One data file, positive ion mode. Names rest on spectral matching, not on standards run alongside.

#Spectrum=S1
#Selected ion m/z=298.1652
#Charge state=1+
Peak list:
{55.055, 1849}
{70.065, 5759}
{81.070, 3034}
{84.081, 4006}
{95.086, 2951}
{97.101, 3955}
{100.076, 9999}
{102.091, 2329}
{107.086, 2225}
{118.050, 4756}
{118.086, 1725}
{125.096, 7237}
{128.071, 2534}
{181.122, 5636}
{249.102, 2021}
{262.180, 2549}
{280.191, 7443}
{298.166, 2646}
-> Composition C15H24NO5+; not identified further. Estimated probability 0.99. RT 4.1 min.
Annotated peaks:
55.055 C4H7+
70.065 C4H8N+
81.070 C6H9+
84.081 C5H10N+
95.086 C7H11+
97.101 C7H13+
100.076 C5H10NO+ (C10H14O4 lost)
102.091 C5H12NO+ (C10H12O4 lost)
107.086 C8H11+ (C7H13NO5 lost)
118.050 C4H8NO3+ (C11H16O2 lost)
118.086 C5H12NO2+ (C10H12O3 lost)
125.096 C8H13O+ (C7H11NO4 lost)
128.071 C6H10NO2+ (C9H14O3 lost)
181.122 C11H17O2+ (C4H7NO3 lost)
298.166 C15H24NO5+ (precursor)

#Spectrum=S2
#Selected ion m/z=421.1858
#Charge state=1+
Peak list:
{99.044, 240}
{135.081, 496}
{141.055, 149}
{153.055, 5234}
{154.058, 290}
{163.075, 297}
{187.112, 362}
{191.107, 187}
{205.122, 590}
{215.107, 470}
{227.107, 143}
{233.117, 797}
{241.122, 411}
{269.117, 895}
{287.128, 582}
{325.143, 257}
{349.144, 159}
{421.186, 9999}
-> Likely formula C22H28O8 ([M+H]+, ion C22H29O8+). Estimated probability 0.99. RT 4.1 min.
Candidates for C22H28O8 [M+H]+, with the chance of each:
Emerone A, Cc1oc(=O)c2c(c1C)OC1(C)C(O)C(=O)C3(O)C(C)(C)C(=O)CC3(O)C(C)C1C2, p=0.08
Aspertetranone C, Cc1oc(=O)c2c(c1C)OC1(C)C(C2)C(C)C2(O)CC(=O)C(C)(C)C(=O)C2(O)C1O, p=0.07
something else, p=0.85
Annotated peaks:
99.044 C5H7O2+
135.081 C9H11O+
153.055 C8H9O3+
163.075 C10H11O2+
187.112 C13H15O+
205.122 C13H17O2+
215.107 C14H15O2+
233.117 C14H17O3+ (C8H12O5 lost)
241.122 C16H17O2+ (C6H12O6 lost)
269.117 C17H17O3+ (C5H12O5 lost)
287.128 C17H19O4+ (C5H10O4 lost)
325.143 C20H21O4+ (C2H8O4 lost)
421.186 C22H29O8+ (precursor)

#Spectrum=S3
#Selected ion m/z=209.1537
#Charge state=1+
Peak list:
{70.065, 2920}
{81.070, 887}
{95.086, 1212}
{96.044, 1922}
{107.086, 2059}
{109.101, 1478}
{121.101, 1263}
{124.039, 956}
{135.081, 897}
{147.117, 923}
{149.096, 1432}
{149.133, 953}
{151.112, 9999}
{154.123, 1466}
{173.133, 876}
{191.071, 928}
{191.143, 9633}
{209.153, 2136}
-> Level 4: C13H21O2+. RT 4.1 min.
Annotated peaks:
81.070 C6H9+ (C7H12O2 lost)
95.086 C7H11+ (C6H10O2 lost)
107.086 C8H11+ (C5H10O2 lost)
109.101 C8H13+ (C5H8O2 lost)
121.101 C9H13+ (C4H8O2 lost)
135.081 C9H11O+ (C4H10O lost)
147.117 C11H15+ (C2H6O2 lost)
149.096 C10H13O+ (C3H8O lost)
149.133 C11H17+ (C2H4O2 lost)
151.112 C10H15O+ (C3H6O lost)
173.133 C13H17+ (2 H2O lost)
191.143 C13H19O+ (H2O lost)
209.153 C13H21O2+ (precursor)

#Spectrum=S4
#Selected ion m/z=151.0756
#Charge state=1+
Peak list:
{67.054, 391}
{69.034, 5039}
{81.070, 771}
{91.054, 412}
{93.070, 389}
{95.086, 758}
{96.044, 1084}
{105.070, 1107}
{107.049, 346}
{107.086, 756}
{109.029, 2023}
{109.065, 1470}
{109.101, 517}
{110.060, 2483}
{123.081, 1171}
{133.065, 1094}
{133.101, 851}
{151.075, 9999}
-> Composition C9H11O2+; not identified further. Estimated probability 0.99. RT 4.1 min.
Annotated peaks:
67.054 C5H7+ (C4H4O2 lost)
69.034 C4H5O+ (C5H6O lost)
81.070 C6H9+ (C3H2O2 lost)
91.054 C7H7+ (C2H4O2 lost)
93.070 C7H9+ (C2H2O2 lost)
95.086 C7H11+ (C2O2 lost)
105.070 C8H9+ (CH2O2 lost)
107.049 C7H7O+ (C2H4O lost)
107.086 C8H11+ (CO2 lost)
109.029 C6H5O2+ (C3H6 lost)
109.065 C7H9O+ (C2H2O lost)
123.081 C8H11O+ (CO lost)
133.065 C9H9O+ (H2O lost)
151.075 C9H11O2+ (precursor)

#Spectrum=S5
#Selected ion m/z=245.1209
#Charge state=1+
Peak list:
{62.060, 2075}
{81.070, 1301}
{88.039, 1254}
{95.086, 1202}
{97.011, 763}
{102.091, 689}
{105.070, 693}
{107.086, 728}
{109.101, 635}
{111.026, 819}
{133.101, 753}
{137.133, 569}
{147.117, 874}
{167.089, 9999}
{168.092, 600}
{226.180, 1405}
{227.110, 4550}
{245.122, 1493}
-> Composition C12H21O3S+; not identified further. Estimated probability 0.99. RT 4.2 min.
Annotated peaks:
81.070 C6H9+ (C6H12O3S lost)
95.086 C7H11+ (C5H10O3S lost)
97.011 C5H5S+ (C7H16O3 lost)
105.070 C8H9+ (C4H12O3S lost)
107.086 C8H11+ (C4H10O3S lost)
109.101 C8H13+ (C4H8O3S lost)
111.026 C6H7S+ (C6H14O3 lost)
133.101 C10H13+ (C2H8O3S lost)
137.133 C10H17+ (C2H4O3S lost)
147.117 C11H15+ (CH6O3S lost)
167.089 C10H15S+ (C2H6O3 lost)
227.110 C12H19O2S+ (H2O lost)
245.122 C12H21O3S+ (precursor)

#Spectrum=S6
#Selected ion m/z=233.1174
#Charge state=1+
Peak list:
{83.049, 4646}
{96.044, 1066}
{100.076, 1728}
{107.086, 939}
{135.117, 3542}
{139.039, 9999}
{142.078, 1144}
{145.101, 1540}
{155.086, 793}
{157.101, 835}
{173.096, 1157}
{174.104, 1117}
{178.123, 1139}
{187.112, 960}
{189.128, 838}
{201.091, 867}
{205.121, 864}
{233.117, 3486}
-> Composition C14H17O3+; not identified further. Estimated probability 1.00. RT 4.2 min.
Annotated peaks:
83.049 C5H7O+ (C9H10O2 lost)
107.086 C8H11+ (C6H6O3 lost)
135.117 C10H15+ (C4H2O3 lost)
139.039 C7H7O3+ (C7H10 lost)
142.078 C11H10+•
145.101 C11H13+ (C3H4O3 lost)
155.086 C12H11+ (C2H6O3 lost)
157.101 C12H13+ (C2H4O3 lost)
173.096 C12H13O+ (C2H4O2 lost)
174.104 C12H14O+•
187.112 C13H15O+ (CH2O2 lost)
189.128 C13H17O+ (CO2 lost)
201.091 C13H13O2+ (CH4O lost)
233.117 C14H17O3+ (precursor)

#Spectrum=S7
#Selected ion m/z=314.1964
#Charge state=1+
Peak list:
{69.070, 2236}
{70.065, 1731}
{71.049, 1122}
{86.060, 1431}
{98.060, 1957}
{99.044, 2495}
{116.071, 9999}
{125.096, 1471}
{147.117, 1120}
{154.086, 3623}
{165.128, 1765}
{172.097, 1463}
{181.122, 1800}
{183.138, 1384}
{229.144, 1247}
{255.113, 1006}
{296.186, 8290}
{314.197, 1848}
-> Composition C16H28NO5+; not identified further. Estimated probability 1.00. RT 4.2 min.
Annotated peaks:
69.070 C5H9+
70.065 C4H8N+
71.049 C4H7O+
86.060 C4H8NO+
98.060 C5H8NO+
99.044 C5H7O2+
116.071 C5H10NO2+ (C11H18O3 lost)
125.096 C8H13O+ (C8H15NO4 lost)
147.117 C11H15+ (C5H13NO5 lost)
154.086 C8H12NO2+ (C8H16O3 lost)
165.128 C11H17O+ (C5H11NO4 lost)
172.097 C8H14NO3+ (C8H14O2 lost)
181.122 C11H17O2+ (C5H11NO3 lost)
183.138 C11H19O2+ (C5H9NO3 lost)
229.144 C12H21O4+ (C4H7NO lost)
296.186 C16H26NO4+ (H2O lost)
314.197 C16H28NO5+ (precursor)

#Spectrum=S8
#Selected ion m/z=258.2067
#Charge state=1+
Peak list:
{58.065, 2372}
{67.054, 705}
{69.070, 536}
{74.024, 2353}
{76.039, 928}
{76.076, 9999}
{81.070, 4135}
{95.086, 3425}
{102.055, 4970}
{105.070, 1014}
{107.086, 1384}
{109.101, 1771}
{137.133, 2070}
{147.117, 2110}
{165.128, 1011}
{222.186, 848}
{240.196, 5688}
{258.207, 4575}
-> Likely formula C14H27NO3 ([M+H]+, ion C14H28NO3+). Estimated probability 0.97. RT 4.2 min.
Annotated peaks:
58.065 C3H8N+
67.054 C5H7+ (C9H21NO3 lost)
69.070 C5H9+ (C9H19NO3 lost)
74.024 C2H4NO2+ (C12H24O lost)
76.039 C2H6NO2+ (C12H22O lost)
76.076 C3H10NO+ (C11H18O2 lost)
81.070 C6H9+ (C8H19NO3 lost)
95.086 C7H11+ (C7H17NO3 lost)
102.055 C4H8NO2+ (C10H20O lost)
105.070 C8H9+ (C6H19NO3 lost)
107.086 C8H11+ (C6H17NO3 lost)
109.101 C8H13+ (C6H15NO3 lost)
137.133 C10H17+ (C4H11NO3 lost)
147.117 C11H15+ (C3H13NO3 lost)
165.128 C11H17O+ (C3H11NO2 lost)
222.186 C14H24NO+ (2 H2O lost)
240.196 C14H26NO2+ (H2O lost)
258.207 C14H28NO3+ (precursor)

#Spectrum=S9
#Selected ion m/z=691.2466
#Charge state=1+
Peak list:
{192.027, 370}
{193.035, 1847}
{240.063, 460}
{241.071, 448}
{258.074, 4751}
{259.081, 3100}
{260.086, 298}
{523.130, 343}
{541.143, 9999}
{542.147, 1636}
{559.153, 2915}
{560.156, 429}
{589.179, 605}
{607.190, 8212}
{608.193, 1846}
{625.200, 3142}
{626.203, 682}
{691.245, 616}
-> Not annotated. RT 4.2 min.

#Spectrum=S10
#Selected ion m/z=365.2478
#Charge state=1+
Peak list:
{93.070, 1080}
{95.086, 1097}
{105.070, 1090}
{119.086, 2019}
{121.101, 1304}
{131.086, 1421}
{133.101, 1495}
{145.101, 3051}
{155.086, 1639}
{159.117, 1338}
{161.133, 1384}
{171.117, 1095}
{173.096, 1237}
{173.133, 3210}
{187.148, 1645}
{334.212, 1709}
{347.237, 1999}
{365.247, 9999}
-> Composition C25H33O2+; not identified further. Estimated probability 1.00. RT 4.3 min.
Annotated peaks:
93.070 C7H9+
95.086 C7H11+
105.070 C8H9+
119.086 C9H11+
121.101 C9H13+
131.086 C10H11+
133.101 C10H13+
145.101 C11H13+
155.086 C12H11+
159.117 C12H15+
161.133 C12H17+
171.117 C13H15+ (C12H18O2 lost)
173.096 C12H13O+ (C13H20O lost)
173.133 C13H17+ (C12H16O2 lost)
187.148 C14H19+ (C11H14O2 lost)
347.237 C25H31O+ (H2O lost)
365.247 C25H33O2+ (precursor)

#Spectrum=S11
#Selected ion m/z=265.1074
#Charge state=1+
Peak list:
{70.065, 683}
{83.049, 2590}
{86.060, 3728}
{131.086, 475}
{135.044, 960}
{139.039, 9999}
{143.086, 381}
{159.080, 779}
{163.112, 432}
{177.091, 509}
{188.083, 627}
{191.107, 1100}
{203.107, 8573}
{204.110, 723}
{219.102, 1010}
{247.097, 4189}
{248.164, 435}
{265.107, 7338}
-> Likely formula C14H16O5 ([M+H]+, ion C14H17O5+). Estimated probability 0.98. RT 4.3 min.
Candidates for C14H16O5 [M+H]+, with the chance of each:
Infectopyrone, COc1cc(C(C)=CC(C)=CC(=O)O)oc(=O)c1C, p=0.24
COc1cc(C(C)C2OC(=O)C=C2C)oc(=O)c1C, p=0.09
something else, p=0.67
Annotated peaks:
83.049 C5H7O+ (C9H10O4 lost)
131.086 C10H11+ (C4H6O5 lost)
135.044 C8H7O2+ (C6H10O3 lost)
139.039 C7H7O3+ (C7H10O2 lost)
159.080 C11H11O+ (C3H6O4 lost)
163.112 C11H15O+ (C3H2O4 lost)
177.091 C11H13O2+ (C3H4O3 lost)
191.107 C12H15O2+ (C2H2O3 lost)
203.107 C13H15O2+ (CH2O3 lost)
219.102 C13H15O3+ (CH2O2 lost)
247.097 C14H15O4+ (H2O lost)
265.107 C14H17O5+ (precursor)

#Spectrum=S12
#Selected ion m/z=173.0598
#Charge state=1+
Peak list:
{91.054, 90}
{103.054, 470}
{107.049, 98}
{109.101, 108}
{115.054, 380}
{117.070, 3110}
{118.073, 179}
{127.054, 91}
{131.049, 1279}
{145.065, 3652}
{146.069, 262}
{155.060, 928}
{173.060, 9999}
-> Composition C11H9O2+; not identified further. Estimated probability 1.00. RT 4.3 min.
Annotated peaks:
103.054 C8H7+ (C3H2O2 lost)
115.054 C9H7+ (C2H2O2 lost)
117.070 C9H9+ (C2O2 lost)
131.049 C9H7O+ (C2H2O lost)
145.065 C10H9O+ (CO lost)
173.060 C11H9O2+ (precursor)

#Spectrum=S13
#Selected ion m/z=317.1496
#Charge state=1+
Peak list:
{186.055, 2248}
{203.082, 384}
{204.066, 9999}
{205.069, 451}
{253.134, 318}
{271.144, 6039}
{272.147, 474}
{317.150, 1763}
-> Likely formula C17H20N2O4 ([M+H]+, ion C17H21N2O4+). Estimated probability 0.99. RT 4.3 min.
Annotated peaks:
186.055 C11H8NO2+ (C6H13NO2 lost)
204.066 C11H10NO3+ (C6H11NO lost)
271.144 C16H19N2O2+ (CH2O2 lost)
317.150 C17H21N2O4+ (precursor)

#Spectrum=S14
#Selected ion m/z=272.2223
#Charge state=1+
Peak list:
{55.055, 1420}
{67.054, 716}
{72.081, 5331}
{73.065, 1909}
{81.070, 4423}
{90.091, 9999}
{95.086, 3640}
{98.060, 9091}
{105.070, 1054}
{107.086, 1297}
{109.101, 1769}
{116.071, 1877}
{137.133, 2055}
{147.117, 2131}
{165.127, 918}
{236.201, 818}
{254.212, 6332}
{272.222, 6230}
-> Likely formula C15H29NO3 ([M+H]+, ion C15H30NO3+). Estimated probability 0.96. RT 4.3 min.
Annotated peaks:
55.055 C4H7+
67.054 C5H7+
72.081 C4H10N+
73.065 C4H9O+ (C11H21NO2 lost)
81.070 C6H9+ (C9H21NO3 lost)
90.091 C4H12NO+ (C11H18O2 lost)
95.086 C7H11+ (C8H19NO3 lost)
98.060 C5H8NO+ (C10H22O2 lost)
105.070 C8H9+ (C7H21NO3 lost)
107.086 C8H11+ (C7H19NO3 lost)
109.101 C8H13+ (C7H17NO3 lost)
116.071 C5H10NO2+ (C10H20O lost)
137.133 C10H17+ (C5H13NO3 lost)
147.117 C11H15+ (C4H15NO3 lost)
236.201 C15H26NO+ (2 H2O lost)
254.212 C15H28NO2+ (H2O lost)
272.222 C15H30NO3+ (precursor)

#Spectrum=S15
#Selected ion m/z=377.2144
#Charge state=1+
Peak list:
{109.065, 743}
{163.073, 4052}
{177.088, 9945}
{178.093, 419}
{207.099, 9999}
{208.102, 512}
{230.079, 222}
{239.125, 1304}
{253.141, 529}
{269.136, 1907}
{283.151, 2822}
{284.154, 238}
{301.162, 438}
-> Level 2: C14H28N6O6 | [M+H]+ | COCN(CO)c1nc(N(COC)COC)nc(N(COC)COC)n1. RT 4.3 min.
Annotated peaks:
109.065 C7H9O+
163.073 C6H7N6+
177.088 C7H9N6+
207.099 C8H11N6O+ (C6H18O5 lost)
283.151 C11H19N6O3+ (C3H10O3 lost)
301.162 C11H21N6O4+ (C3H8O2 lost)

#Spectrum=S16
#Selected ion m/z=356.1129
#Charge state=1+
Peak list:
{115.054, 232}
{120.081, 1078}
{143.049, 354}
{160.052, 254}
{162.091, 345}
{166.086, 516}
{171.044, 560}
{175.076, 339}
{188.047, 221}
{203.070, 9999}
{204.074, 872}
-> Likely formula C19H17NO6 ([M+H]+, ion C19H18NO6+). Estimated probability 0.99. RT 4.4 min.
Candidates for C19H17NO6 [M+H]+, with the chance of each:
COc1cc(C=CC=CC(=O)Nc2ccc(O)cc2C(=O)O)ccc1O, p=0.30
something else, p=0.70
Annotated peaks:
120.081 C8H10N+
166.086 C9H12NO2+ (C10H6O4 lost)
171.044 C11H7O2+ (C8H11NO4 lost)
203.070 C12H11O3+ (C7H7NO3 lost)

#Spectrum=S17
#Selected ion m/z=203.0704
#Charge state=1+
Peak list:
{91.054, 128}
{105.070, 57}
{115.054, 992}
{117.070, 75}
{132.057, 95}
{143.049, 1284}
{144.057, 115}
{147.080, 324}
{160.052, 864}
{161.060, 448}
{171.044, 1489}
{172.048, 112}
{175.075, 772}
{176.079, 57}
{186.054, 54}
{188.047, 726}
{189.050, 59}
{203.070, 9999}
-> Composition C12H11O3+; not identified further. Estimated probability 1.00. RT 4.4 min.
Annotated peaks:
91.054 C7H7+ (C5H4O3 lost)
115.054 C9H7+ (C3H4O3 lost)
117.070 C9H9+ (C3H2O3 lost)
143.049 C10H7O+ (C2H4O2 lost)
147.080 C10H11O+ (C2O2 lost)
160.052 C10H8O2+•
161.060 C10H9O2+ (C2H2O lost)
171.044 C11H7O2+ (CH4O lost)
175.075 C11H11O2+ (CO lost)
188.047 C11H8O3+•
203.070 C12H11O3+ (precursor)

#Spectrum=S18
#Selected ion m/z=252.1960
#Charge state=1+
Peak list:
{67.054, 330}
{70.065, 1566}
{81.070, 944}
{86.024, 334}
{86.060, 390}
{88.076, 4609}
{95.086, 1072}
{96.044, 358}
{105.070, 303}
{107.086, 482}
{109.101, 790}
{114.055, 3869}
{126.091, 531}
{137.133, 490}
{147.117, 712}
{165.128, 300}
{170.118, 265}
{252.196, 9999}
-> Composition C15H26NO2+; not identified further. Estimated probability 0.99. RT 4.4 min.
Annotated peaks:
67.054 C5H7+ (C10H19NO2 lost)
70.065 C4H8N+ (C11H18O2 lost)
81.070 C6H9+ (C9H17NO2 lost)
86.024 C3H4NO2+ (C12H22 lost)
86.060 C4H8NO+ (C11H18O lost)
88.076 C4H10NO+ (C11H16O lost)
95.086 C7H11+ (C8H15NO2 lost)
96.044 C5H6NO+ (C10H20O lost)
105.070 C8H9+ (C7H17NO2 lost)
107.086 C8H11+ (C7H15NO2 lost)
109.101 C8H13+ (C7H13NO2 lost)
114.055 C5H8NO2+ (C10H18 lost)
126.091 C7H12NO+ (C8H14O lost)
137.133 C10H17+ (C5H9NO2 lost)
147.117 C11H15+ (C4H11NO2 lost)
165.128 C11H17O+ (C4H9NO lost)
170.118 C9H16NO2+ (C6H10 lost)
252.196 C15H26NO2+ (precursor)

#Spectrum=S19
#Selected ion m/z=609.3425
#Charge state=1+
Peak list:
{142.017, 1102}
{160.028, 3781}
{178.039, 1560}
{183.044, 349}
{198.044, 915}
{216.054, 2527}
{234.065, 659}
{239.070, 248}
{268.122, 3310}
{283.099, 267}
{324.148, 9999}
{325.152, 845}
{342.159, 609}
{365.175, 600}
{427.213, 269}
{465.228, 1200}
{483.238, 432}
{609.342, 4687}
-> Not annotated. RT 4.4 min.

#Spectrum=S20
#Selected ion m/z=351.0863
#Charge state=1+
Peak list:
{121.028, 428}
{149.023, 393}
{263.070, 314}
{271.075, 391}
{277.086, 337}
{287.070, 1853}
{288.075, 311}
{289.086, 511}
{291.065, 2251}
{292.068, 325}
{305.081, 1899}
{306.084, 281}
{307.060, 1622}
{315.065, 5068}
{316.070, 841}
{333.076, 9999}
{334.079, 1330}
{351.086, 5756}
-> Composition C20H15O6+; not identified further. Estimated probability 1.00. RT 4.5 min.
Annotated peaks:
121.028 C7H5O2+
287.070 C19H11O3+ (CH2O2 + H2O lost)
289.086 C19H13O3+ (CH2O3 lost)
291.065 C18H11O4+ (C2H4O2 lost)
305.081 C19H13O4+ (CH2O2 lost)
307.060 C18H11O5+ (C2H4O lost)
315.065 C20H11O4+ (2 H2O lost)
333.076 C20H13O5+ (H2O lost)
351.086 C20H15O6+ (precursor)

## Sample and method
Source given for the study: Alternaria
Instrument: Q Exactive
Preparation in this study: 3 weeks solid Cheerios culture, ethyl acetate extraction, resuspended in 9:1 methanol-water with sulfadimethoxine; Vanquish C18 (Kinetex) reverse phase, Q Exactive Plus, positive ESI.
Material: fungal culture extract
Method: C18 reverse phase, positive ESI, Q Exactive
Time: 3 weeks
Extract: ethyl acetate
Title: Chemical and Genetic Fungal Diversity
